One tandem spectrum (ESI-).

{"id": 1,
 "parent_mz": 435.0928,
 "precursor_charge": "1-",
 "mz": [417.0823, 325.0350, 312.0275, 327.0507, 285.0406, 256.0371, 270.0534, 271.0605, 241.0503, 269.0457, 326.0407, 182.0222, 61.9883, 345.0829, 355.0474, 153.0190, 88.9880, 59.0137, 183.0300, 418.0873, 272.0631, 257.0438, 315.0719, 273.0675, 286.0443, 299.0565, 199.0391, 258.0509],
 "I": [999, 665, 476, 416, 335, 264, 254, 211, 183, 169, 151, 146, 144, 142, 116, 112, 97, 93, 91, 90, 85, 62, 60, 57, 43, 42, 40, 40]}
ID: The ion is C20H19O11-. Confidence 0.91. Collision energy 27.5.
Annotated peaks: 59.0137 C2H3O2-; 88.9880 C2HO4-; 153.0190 C7H5O4-; 182.0222 C8H6O5-•; 183.0300 C8H7O5-; 241.0503 C14H9O4-; 256.0371 C14H8O5-•; 269.0457 C15H9O5-; 270.0534 C15H10O5-•; 285.0406 C15H9O6-; 299.0565 C16H11O6-; 315.0719 C13H15O9-; 325.0350 C17H9O7-; 327.0507 C17H11O7-; 355.0474 C18H11O8- (loss of C2H8O3); 417.0823 C20H17O10- (loss of H2O)

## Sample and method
Species named by the depositors: Pleuropterus multiflorus
Mass spectrometer: Q Exactive
Data set: Reference metabolome of Pleuropterus multiflorus, several tissues, redundant spectra removed
